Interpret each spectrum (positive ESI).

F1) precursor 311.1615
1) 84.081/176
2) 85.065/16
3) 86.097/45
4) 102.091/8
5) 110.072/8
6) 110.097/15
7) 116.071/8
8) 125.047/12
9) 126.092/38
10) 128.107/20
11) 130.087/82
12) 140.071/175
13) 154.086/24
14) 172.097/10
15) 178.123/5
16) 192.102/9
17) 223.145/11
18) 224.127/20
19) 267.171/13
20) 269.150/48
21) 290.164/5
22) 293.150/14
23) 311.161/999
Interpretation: C15H23N2O5+; most likely C15H22N2O5 as [M+H]+. No structure assigned. Confidence 0.97. Retention time: 120 s.
Possible structures for C15H22N2O5 [M+H]+ (probability): 7% COc1cn(CCCCC(NC(C)=O)C(=O)O)c(C)cc1=O (in silico); 3% CCc1c(O)c(=O)ccn1CCCCC(NC(C)=O)C(=O)O (in silico); 90% something else
Peak formulas, by exact mass: 84.081: C5H10N+; 85.065: C5H9O+; 86.097: C5H12N+; 102.091: C5H12NO+; 110.097: C7H12N+; 116.071: C5H10NO2+; 126.092: C7H12NO+; 128.107: C7H14NO+; 130.087: C6H12NO2+; 140.071: C7H10NO2+; 154.086: C8H12NO2+; 172.097: C8H14NO3+; 192.102: C11H14NO2+; 223.145: C12H19N2O2+; 267.171: C14H23N2O3+; 269.150: C13H21N2O4+; 293.150: C15H21N2O4+; 311.161: C15H23N2O5+ precursor

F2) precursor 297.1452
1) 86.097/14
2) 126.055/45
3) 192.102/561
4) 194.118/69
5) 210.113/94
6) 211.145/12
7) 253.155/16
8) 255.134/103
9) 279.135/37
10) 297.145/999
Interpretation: C14H21N2O5+; most likely C14H20N2O5 as [M+H]+. No structure assigned. Likely class: Carboxylic acids and derivatives. Confidence 0.86. Retention time: 77 s.
Possible structures for C14H20N2O5 [M+H]+ (probability): 10% CC(=O)NC(CCCCn1cc(O)c(=O)cc1C)C(=O)O (in silico); 5% CC(=O)NC(CCCCn1ccc(=O)c(O)c1C)C(=O)O (in silico); 3% CC(=O)NC(CCCCNCC(=O)c1ccco1)C(=O)O (in silico); 82% something else
Peak formulas, by exact mass: 126.055: C6H8NO2+; 192.102: C11H14NO2+; 194.118: C11H16NO2+; 210.113: C11H16NO3+; 255.134: C12H19N2O4+; 279.135: C14H19N2O4+; 297.145: C14H21N2O5+ precursor

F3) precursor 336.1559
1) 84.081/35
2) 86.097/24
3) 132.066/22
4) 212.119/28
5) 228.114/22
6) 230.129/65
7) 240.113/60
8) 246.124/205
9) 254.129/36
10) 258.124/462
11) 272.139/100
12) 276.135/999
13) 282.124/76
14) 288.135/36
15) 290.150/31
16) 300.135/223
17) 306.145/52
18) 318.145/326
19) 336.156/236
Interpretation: C16H22N3O5+; most likely C16H21N3O5 as [M+H]+. No structure assigned. Confidence 0.94. Retention time: 121 s.
Peak formulas, by exact mass: 230.129: C13H16N3O+; 240.113: C14H14N3O+; 246.124: C13H16N3O2+; 258.124: C14H16N3O2+; 272.139: C15H18N3O2+; 276.135: C14H18N3O3+; 282.124: C16H16N3O2+; 300.135: C16H18N3O3+; 306.145: C15H20N3O4+; 318.145: C16H20N3O4+; 336.156: C16H22N3O5+ precursor

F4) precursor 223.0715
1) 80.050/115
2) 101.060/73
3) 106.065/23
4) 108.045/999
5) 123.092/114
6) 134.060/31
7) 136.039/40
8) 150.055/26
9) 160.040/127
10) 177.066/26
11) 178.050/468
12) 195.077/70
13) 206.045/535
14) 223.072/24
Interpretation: Tentative composition C10H11N2O4+. Confidence 0.64. Retention time: 47 s.
Peak formulas, by exact mass: 80.050: C5H6N+; 108.045: C6H6NO+; 123.092: C7H11N2+; 160.040: C9H6NO2+; 178.050: C9H8NO3+; 195.077: C9H11N2O3+; 206.045: C10H8NO4+; 223.072: C10H11N2O4+ precursor

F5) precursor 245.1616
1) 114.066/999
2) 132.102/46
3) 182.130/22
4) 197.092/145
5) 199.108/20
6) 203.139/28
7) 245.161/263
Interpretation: C10H21N4O3+; most likely C10H20N4O3 as [M+H]+. No structure assigned. Confidence 0.96. Retention time: 118 s.
Possible structures for C10H20N4O3 [M+H]+ (probability): 11% CCC(C)C(NC(=O)CN(C)C(=N)N)C(=O)O; 10% CC(C)CC(NC(=O)CN(C)C(=N)N)C(=O)O; 79% something else
Peak formulas, by exact mass: 114.066: C4H8N3O+; 132.102: C6H14NO2+; 245.161: C10H21N4O3+ precursor

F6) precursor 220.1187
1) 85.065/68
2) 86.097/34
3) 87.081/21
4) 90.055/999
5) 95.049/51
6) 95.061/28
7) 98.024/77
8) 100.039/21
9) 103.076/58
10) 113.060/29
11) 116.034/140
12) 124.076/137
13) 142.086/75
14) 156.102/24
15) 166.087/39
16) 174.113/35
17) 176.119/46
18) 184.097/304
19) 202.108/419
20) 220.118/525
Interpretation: Putatively pantothenic acid (C9H17NO5, [M+H]+): CC(C)(CO)C(O)C(=O)NCCC(=O)O. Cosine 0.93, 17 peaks. Retention time: 62 s.
Peak formulas, by exact mass: 85.065: C5H9O+; 86.097: C5H12N+; 87.081: C5H11O+; 90.055: C3H8NO2+; 95.049: C6H7O+; 98.024: C4H4NO2+; 100.039: C4H6NO2+; 103.076: C5H11O2+ (*C(O)C(C)(C)CO); 113.060: C6H9O2+; 116.034: C4H6NO3+ (*C(=O)NCCC(=O)O); 124.076: C7H10NO+; 142.086: C7H12NO2+; 156.102: C8H14NO2+; 166.087: C9H12NO2+; 174.113: C8H16NO3+; 184.097: C9H14NO3+; 202.108: C9H16NO4+; 220.118: C9H18NO5+ precursor

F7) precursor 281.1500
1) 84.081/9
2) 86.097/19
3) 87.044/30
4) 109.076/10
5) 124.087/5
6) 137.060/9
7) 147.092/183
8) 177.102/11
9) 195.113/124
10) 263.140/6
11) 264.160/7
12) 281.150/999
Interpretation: Tentative composition C14H21N2O4+. Another ion of the same compound would help confirm this. Confidence 0.63. Retention time: 122 s.
Peak formulas, by exact mass: 84.081: C5H10N+; 86.097: C5H12N+; 87.044: C4H7O2+; 109.076: C6H9N2+; 137.060: C8H9O2+; 147.092: C9H11N2+; 177.102: C10H13N2O+; 195.113: C10H15N2O2+; 281.150: C14H21N2O4+ precursor

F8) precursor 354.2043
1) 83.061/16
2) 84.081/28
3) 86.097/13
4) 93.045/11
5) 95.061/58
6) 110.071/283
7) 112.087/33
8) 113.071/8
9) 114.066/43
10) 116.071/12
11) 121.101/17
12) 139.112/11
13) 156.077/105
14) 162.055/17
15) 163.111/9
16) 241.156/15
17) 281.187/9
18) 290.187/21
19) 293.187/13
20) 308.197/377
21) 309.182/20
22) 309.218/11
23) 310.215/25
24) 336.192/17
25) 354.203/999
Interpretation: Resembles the [M+H]+ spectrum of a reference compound (CCCCCCCCC(=O)NC(Cc1c[nH]cn1)C(=O)O, m/z 296.1969); the precursor differs by +C2H2O2. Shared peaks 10, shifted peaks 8. That gives C17H27N3O5 ([M+H]+). The scaffold is a hypothesis. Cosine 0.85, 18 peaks. Retention time: 121 s.
Peak formulas, by exact mass: 83.061: C4H7N2+; 84.081: C5H10N+; 86.097: C5H12N+; 93.045: C5H5N2+; 95.061: C5H7N2+; 110.071: C5H8N3+; 112.087: C5H10N3+; 156.077: C6H10N3O2+; 281.187: C15H25N2O3+; 290.187: C16H24N3O2+; 293.187: C16H25N2O3+; 308.197: C16H26N3O3+; 309.182: C16H25N2O4+; 354.203: C17H28N3O5+ precursor

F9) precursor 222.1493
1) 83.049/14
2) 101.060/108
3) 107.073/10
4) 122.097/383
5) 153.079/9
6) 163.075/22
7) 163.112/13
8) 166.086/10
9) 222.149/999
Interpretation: Ion formula C13H20NO2+; adduct and structure open. Confidence 1.00. Retention time: 123 s.
Peak formulas, by exact mass: 101.060: C5H9O2+; 122.097: C8H12N+; 163.075: C10H11O2+; 222.149: C13H20NO2+ precursor

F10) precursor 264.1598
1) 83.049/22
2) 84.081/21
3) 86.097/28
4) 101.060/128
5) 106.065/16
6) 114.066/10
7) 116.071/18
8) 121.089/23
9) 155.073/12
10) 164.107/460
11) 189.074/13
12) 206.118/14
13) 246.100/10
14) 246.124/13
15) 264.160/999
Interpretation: Ion formula C15H22NO3+; adduct and structure open. Confidence 1.00. Retention time: 121 s.
Peak formulas, by exact mass: 83.049: C5H7O+; 84.081: C5H10N+; 86.097: C5H12N+; 101.060: C5H9O2+; 164.107: C10H14NO+; 264.160: C15H22NO3+ precursor

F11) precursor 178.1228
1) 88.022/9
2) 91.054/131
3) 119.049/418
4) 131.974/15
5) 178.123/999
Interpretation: Ion formula C11H16NO+; adduct and structure open. Confidence 1.00. Retention time: 46 s.
Possible structures for C11H16NO [M]+ (probability): 12% [(E)-2-(4-hydroxyphenyl)ethenyl]-trimethylazanium, C[N+](C)(C)C=Cc1ccc(O)cc1; 10% trimethyl(phenacyl)azanium, C[N+](C)(C)CC(=O)c1ccccc1; 6% trimethyl-(4-methylbenzoyl)azanium, Cc1ccc(C(=O)[N+](C)(C)C)cc1; 5% (2-formylphenyl)methyl-trimethylazanium, C[N+](C)(C)Cc1ccccc1C=O; 67% something else
Peak formulas, by exact mass: 91.054: C7H7+; 119.049: C8H7O+; 178.123: C11H16NO+ precursor

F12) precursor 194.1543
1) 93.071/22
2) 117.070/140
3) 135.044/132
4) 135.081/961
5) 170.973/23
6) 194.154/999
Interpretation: Ion formula C12H20NO+; adduct and structure open. Confidence 1.00. Retention time: 49 s.
Peak formulas, by exact mass: 117.070: C9H9+; 135.081: C9H11O+; 194.154: C12H20NO+ precursor

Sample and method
Organism or sample type: Mus musculus
MS platform: Q Exactive
Study design: Fecal metabolomics of mice lacking the bile acid regulators Fxr and Shp (double knockout) and wild type, of both sexes, to study sex differences in bile acid excretion and liver cancer risk. Two samples come from mice given a bile acid sequestrant (cholestyramine).
Sample metadata: extract: 50% methanol in water; method: LC-MS/MS positive mode, Q Exactive, C18; material: feces
Study: Sex differences in HCC mouse fecal
Keywords: bile acids, cholestasis, sex differences, fecal
